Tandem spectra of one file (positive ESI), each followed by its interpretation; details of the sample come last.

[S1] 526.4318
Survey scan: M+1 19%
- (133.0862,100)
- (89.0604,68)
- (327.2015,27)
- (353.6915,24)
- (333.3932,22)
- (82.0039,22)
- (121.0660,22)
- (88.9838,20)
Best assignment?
Likely formula C27H56O8 ([M+NH4]+, ion C27H60NO8+). Class: Organooxygen compounds. Estimated probability 0.94. Observed at 4.4 min. Energy setting: 25.
Ranked candidates for C27H56O8 [M+NH4]+: 30% CCCCCCCCCCCCCOCCOCCOCCOCCOCCOCCOCCO; 7% CC(C)CCCCCCCCCCOCCOCCOCCOCCOCCOCCOCCO; 4% CCCCCCCCCCCC(C)OCCOCCOCCOCCOCCOCCOCCO (in silico); 59% not listed
Fragment ions: m/z 121.0660 C8H9O+

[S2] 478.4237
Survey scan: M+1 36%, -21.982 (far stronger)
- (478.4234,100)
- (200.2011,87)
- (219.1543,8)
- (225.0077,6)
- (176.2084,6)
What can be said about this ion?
Composition C28H57NNaO3+; not identified further. This ion alone may not settle the call. Estimated probability 0.93. Observed at 4.4 min. Energy setting: 25.
Fragment ions: m/z 478.4234 precursor; m/z 200.2011 C12H26NO+

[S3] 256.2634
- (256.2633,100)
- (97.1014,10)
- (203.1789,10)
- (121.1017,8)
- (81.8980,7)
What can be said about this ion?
Composition C16H34NO+; not identified further. Estimated probability 0.92. Observed at 4.5 min. Energy setting: 25.
Fragment ions: m/z 256.2633 precursor; m/z 121.1017 C9H13+; m/z 97.1014 C7H13+

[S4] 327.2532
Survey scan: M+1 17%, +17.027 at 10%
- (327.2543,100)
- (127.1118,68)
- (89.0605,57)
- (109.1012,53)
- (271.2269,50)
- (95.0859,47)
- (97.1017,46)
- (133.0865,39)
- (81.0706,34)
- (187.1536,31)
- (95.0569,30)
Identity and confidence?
Composition C19H35O4+; not identified further. Estimated probability 1.00. Observed at 4.6 min. Energy setting: 25.
Fragment ions: m/z 327.2543 precursor; m/z 127.1118 C8H15O+; m/z 109.1012 C8H13+; m/z 97.1017 C7H13+; m/z 95.0859 C7H11+; m/z 81.0706 C6H9+

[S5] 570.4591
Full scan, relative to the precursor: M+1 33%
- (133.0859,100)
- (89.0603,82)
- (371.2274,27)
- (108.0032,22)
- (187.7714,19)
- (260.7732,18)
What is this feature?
Likely formula C29H60O9 ([M+NH4]+, ion C29H64NO9+). Class: Organooxygen compounds. Estimated probability 0.92. Observed at 5.1 min. Energy setting: 25.
Ranked candidates for C29H60O9 [M+NH4]+: 26% CCCCCCCCCCCC(C)OCCOCCOCCOCCOCCOCCOCCOCCO; 14% CCCCCCCCCCCCCOCCOCCOCCOCCOCCOCCOCCOCCO; 4% CCCCCCCCCCC(CC)OCCOCCOCCOCCOCCOCCOCCOCCO (in silico); 3% CCCCCCC(CCCCCC)OCCOCCOCCOCCOCCOCCOCCOCCO (in silico); 53% not listed
Fragment ions: m/z 133.0859 C6H13O3+; m/z 89.0603 C4H9O2+

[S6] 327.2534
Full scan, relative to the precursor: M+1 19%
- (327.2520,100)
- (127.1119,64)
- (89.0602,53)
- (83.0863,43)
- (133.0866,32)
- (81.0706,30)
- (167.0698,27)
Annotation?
Composition C19H35O4+; not identified further. Estimated probability 1.00. Observed at 5.2 min. Energy setting: 25.
Fragment ions: m/z 327.2520 precursor; m/z 127.1119 C8H15O+; m/z 83.0863 C6H11+; m/z 81.0706 C6H9+

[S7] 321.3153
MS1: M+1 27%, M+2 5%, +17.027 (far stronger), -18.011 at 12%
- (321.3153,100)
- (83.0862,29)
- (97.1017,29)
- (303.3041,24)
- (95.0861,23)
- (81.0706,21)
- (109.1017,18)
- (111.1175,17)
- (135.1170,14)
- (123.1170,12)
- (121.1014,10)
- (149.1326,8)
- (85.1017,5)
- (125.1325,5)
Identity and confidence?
Composition C22H41O+; not identified further. Class: Fatty Acyls. May be an in-source fragment. Estimated probability 1.00. Observed at 5.5 min. Energy setting: 25.
Fragment ions: m/z 321.3153 precursor; m/z 149.1326 C11H17+; m/z 135.1170 C10H15+; m/z 125.1325 C9H17+; m/z 123.1170 C9H15+; m/z 121.1014 C9H13+; m/z 111.1175 C8H15+; m/z 109.1017 C8H13+; m/z 97.1017 C7H13+; m/z 95.0861 C7H11+; m/z 85.1017 C6H13+; m/z 83.0862 C6H11+; m/z 81.0706 C6H9+

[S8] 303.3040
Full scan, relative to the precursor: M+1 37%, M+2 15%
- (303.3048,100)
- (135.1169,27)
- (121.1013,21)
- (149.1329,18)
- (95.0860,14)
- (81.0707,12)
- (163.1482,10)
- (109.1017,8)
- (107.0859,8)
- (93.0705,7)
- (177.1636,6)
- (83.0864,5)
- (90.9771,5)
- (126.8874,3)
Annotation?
Composition C22H39+; not identified further. May be an in-source fragment. Estimated probability 0.98. Observed at 5.6 min. Energy setting: 25.
Fragment ions: m/z 303.3048 precursor; m/z 163.1482 C12H19+; m/z 149.1329 C11H17+; m/z 135.1169 C10H15+; m/z 121.1013 C9H13+; m/z 109.1017 C8H13+; m/z 107.0859 C8H11+; m/z 95.0860 C7H11+; m/z 93.0705 C7H9+; m/z 83.0864 C6H11+; m/z 81.0707 C6H9+

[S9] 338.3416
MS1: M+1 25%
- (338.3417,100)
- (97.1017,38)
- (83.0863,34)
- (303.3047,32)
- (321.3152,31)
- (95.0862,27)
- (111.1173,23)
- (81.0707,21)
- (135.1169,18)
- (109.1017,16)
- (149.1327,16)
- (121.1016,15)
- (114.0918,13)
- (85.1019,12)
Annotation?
Composition C22H44NO+; not identified further. May be an in-source fragment. Estimated probability 1.00. Observed at 5.6 min. Energy setting: 25.
Fragment ions: m/z 338.3417 precursor; m/z 149.1327 C11H17+; m/z 135.1169 C10H15+; m/z 121.1016 C9H13+; m/z 114.0918 C6H12NO+; m/z 111.1173 C8H15+; m/z 109.1017 C8H13+; m/z 97.1017 C7H13+; m/z 95.0862 C7H11+; m/z 85.1019 C6H13+; m/z 83.0863 C6H11+; m/z 81.0707 C6H9+

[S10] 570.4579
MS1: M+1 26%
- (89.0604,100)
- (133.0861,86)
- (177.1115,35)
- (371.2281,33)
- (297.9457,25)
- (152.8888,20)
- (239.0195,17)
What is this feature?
Likely formula C29H60O9 ([M+NH4]+, ion C29H64NO9+). Class: Organooxygen compounds. Estimated probability 0.93. Observed at 5.6 min. Energy setting: 25.
Ranked candidates for C29H60O9 [M+NH4]+: 26% CCCCCCCCCCCC(C)OCCOCCOCCOCCOCCOCCOCCOCCO; 14% CCCCCCCCCCCCCOCCOCCOCCOCCOCCOCCOCCOCCO; 4% CCCCCCCCCCC(CC)OCCOCCOCCOCCOCCOCCOCCOCCO (in silico); 3% CCCCCCC(CCCCCC)OCCOCCOCCOCCOCCOCCOCCOCCO (in silico); 53% not listed
Fragment ions: m/z 133.0861 C6H13O3+; m/z 89.0604 C4H9O2+

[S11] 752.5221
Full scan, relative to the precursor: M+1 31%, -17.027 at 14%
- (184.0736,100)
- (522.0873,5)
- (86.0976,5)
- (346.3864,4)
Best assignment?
Fragments are those of a phosphatidylcholine. Mass fits PC 34:5, C42H74NO8P, as [M+H]+. Observed at 6.5 min. Energy setting: 25.
Fragment ions: m/z 184.0736 C5H15NO4P+; m/z 86.0976 C5H12N+

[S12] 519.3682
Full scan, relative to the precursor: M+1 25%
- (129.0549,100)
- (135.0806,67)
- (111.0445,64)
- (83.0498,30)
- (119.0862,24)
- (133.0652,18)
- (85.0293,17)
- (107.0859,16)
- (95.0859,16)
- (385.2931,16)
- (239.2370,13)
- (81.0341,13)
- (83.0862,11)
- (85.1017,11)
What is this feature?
Best ion formula, uncertain: C31H51O6+. Estimated probability 0.66. Observed at 6.5 min. Energy setting: 25.
Fragment ions: m/z 135.0806 C9H11O+; m/z 133.0652 C9H9O+; m/z 129.0549 C6H9O3+; m/z 119.0862 C9H11+; m/z 111.0445 C6H7O2+; m/z 107.0859 C8H11+; m/z 95.0859 C7H11+; m/z 85.1017 C6H13+; m/z 85.0293 C4H5O2+; m/z 83.0862 C6H11+; m/z 83.0498 C5H7O+; m/z 81.0341 C5H5O+

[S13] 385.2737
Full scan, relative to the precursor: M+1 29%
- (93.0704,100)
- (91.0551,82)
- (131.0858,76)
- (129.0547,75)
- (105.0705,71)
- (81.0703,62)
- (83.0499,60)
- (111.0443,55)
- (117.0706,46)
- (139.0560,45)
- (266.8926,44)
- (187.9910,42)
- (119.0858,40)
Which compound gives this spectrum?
Best ion formula, uncertain: C25H37O3+. May be an in-source fragment. Estimated probability 0.86. Observed at 6.5 min. Energy setting: 25.
Fragment ions: m/z 131.0858 C10H11+; m/z 129.0547 C6H9O3+; m/z 119.0858 C9H11+; m/z 117.0706 C9H9+; m/z 111.0443 C6H7O2+; m/z 105.0705 C8H9+; m/z 93.0704 C7H9+; m/z 91.0551 C7H7+; m/z 83.0499 C5H7O+; m/z 81.0703 C6H9+

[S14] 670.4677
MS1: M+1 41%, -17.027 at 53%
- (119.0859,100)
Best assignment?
Best ion formula, uncertain: C40H64NO7+. Estimated probability 0.77. Observed at 6.5 min. Energy setting: 25.
Fragment ions: m/z 119.0859 C9H11+

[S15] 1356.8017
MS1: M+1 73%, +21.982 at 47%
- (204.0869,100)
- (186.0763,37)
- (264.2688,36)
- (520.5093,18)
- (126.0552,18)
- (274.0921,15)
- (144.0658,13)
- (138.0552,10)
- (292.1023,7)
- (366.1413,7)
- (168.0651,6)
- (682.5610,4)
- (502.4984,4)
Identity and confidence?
Composition C65H118N3O26+; not identified further. Class: Sphingolipids. Estimated probability 0.98. Observed at 6.6 min. Energy setting: 25.
Fragment ions: m/z 366.1413 C14H24NO10+; m/z 204.0869 C8H14NO5+; m/z 186.0763 C8H12NO4+; m/z 144.0658 C6H10NO3+; m/z 138.0552 C7H8NO2+; m/z 126.0552 C6H8NO2+

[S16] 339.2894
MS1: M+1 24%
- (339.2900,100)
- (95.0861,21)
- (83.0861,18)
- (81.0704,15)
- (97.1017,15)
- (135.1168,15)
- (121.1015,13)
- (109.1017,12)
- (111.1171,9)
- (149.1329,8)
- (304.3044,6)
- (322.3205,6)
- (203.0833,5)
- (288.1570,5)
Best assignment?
Composition C21H39O3+; not identified further. Class: Glycerolipids. May be an in-source fragment. Estimated probability 1.00. Observed at 6.6 min. Energy setting: 25.
Fragment ions: m/z 339.2900 precursor; m/z 149.1329 C11H17+; m/z 135.1168 C10H15+; m/z 121.1015 C9H13+; m/z 111.1171 C8H15+; m/z 109.1017 C8H13+; m/z 97.1017 C7H13+; m/z 95.0861 C7H11+; m/z 83.0861 C6H11+; m/z 81.0704 C6H9+

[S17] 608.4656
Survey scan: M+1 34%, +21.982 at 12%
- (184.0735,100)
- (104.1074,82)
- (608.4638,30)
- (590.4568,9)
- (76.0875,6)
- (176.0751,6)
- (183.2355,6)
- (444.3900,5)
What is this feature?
LPC 24:0, C32H66NO7P, [M+H]+; lysophosphatidylcholine by its class-specific fragments. Branching and the place of the chain on the backbone are not determined. Observed at 6.7 min. Energy setting: 25.
Fragment ions: m/z 608.4638 precursor; m/z 590.4568 C32H65NO6P+ loss of H2O; m/z 184.0735 C5H15NO4P+; m/z 104.1074 C5H14NO+

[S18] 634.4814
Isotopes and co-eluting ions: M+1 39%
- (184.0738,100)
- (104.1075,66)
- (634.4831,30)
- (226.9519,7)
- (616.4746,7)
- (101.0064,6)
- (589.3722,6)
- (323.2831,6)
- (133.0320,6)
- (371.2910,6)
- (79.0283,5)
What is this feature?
Likely formula C34H68NO7P ([M+H]+, ion C34H69NO7P+). Estimated probability 0.98. Observed at 6.7 min. Energy setting: 25.
Fragment ions: m/z 634.4831 precursor; m/z 616.4746 C34H67NO6P+ loss of H2O; m/z 184.0738 C5H15NO4P+; m/z 104.1075 C5H14NO+

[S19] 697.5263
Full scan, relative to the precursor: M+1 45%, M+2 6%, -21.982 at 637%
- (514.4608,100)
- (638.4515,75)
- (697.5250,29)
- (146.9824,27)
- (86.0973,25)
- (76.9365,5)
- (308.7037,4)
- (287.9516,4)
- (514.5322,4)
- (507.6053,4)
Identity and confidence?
[M+Na]+ of SM 32:1;O2, C37H75N2O6P. Estimated probability 0.95. Observed at 6.8 min. Energy setting: 25.
Fragment ions: m/z 697.5250 precursor; m/z 514.4608 C32H61NNaO2+; m/z 146.9824 C2H5NaO4P+; m/z 86.0973 C5H12N+

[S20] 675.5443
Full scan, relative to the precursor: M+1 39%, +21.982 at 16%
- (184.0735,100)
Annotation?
Likely formula C37H75N2O6P ([M+H]+, ion C37H76N2O6P+). Estimated probability 0.96. Observed at 6.9 min. Energy setting: 25.
Fragment ions: m/z 184.0735 C5H15NO4P+

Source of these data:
Organism or sample type: Homo sapiens
MS platform: Thermo Q Exactive Orbitrap
Run details: blank injection
Material: renal cancer cells
Genotype: control shRNA (shNC)
Extract: methanol-chloroform lipid extraction
Medium: DMEM with 10% fetal bovine serum
Strain: RCC4
Method: positive ion mode
Title: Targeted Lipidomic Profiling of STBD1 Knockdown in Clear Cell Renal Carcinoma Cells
